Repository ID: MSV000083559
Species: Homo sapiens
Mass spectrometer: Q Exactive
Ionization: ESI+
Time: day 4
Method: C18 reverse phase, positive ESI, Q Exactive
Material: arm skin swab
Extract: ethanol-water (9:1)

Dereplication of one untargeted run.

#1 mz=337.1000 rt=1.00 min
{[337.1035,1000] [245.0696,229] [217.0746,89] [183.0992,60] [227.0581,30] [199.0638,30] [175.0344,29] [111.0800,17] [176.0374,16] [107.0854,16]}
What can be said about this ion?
Unassigned.

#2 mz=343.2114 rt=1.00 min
{[183.0992,1000] [C8H16NaO3+ (C8H16O3 lost)] [163.0754,348] [C10H11O2+ (C6H21NaO4 lost)] [105.0335,229] [C7H5O+] [181.0493,119] [184.1024,80] [89.0598,20]}
What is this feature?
Composition C16H32NaO6+; not identified further. (p = 0.97)

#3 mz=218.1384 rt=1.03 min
{[172.1333,1000] [C9H18NO2+ (CH2O2 lost)] [87.0442,137] [C4H7O2+ (C6H13NO2 lost)] [183.1018,136] [C10H15O3+ (H2O + NH3 lost)] [173.1365,101] [88.0394,96] [C3H6NO2+ (C7H14O2 lost)] [144.1021,76] [C7H14NO2+ (C3H6O2 lost)] [95.0492,74] [C6H7O+ (C4H13NO3 lost)] [155.0703,70] [C8H11O3+ (C2H9NO lost)] [183.0652,65] [98.0964,62] [C6H12N+ (C4H8O4 lost)]}
What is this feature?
Composition C10H20NO4+; not identified further. Class: Carboxylic acids and derivatives. (p = 1.00)

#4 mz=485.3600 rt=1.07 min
{[102.0915,1000] [C5H12NO+] [485.3579,556] [C26H49N2O6+ precursor] [184.1697,406] [C11H22NO+] [202.1075,69] [C9H16NO4+] [84.0810,68] [C5H10N+] [140.0679,66] [302.1964,52] [C15H28NO5+ (C11H21NO lost)] [137.0594,47] [C8H9O2+] [185.1727,46] [417.8088,42]}
Which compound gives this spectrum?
Likely formula C26H48N2O6 ([M+H]+, ion C26H49N2O6+). (p = 0.94).
Structure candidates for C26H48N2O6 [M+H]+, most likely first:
CC1(C)CC(OC(=O)CCC(=O)OC2CC(C)(C)N(CCO)C(C)(C)C2)CC(C)(C)N1CCO 49%
CCON1C(C)(C)CC(OC(=O)CCC(=O)OC2CC(C)(C)N(OCC)C(C)(C)C2)CC1(C)C 5%
none of these 46%

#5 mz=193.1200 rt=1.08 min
{[133.1013,1000] [C10H13+ (C2H4O2 lost)] [135.0440,417] [C8H7O2+ (C4H10 lost)] [175.1118,254] [C12H15O+ (H2O lost)] [105.0702,226] [C8H9+ (C4H8O2 lost)] [193.1205,162] [C12H17O2+ precursor] [135.0801,159] [C9H11O+ (C3H6O lost)] [93.0698,156] [C7H9+ (C5H8O2 lost)] [170.9728,150] [58.0656,147] [134.1043,137]}
Best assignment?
Composition C12H17O2+; not identified further. (p = 0.91)
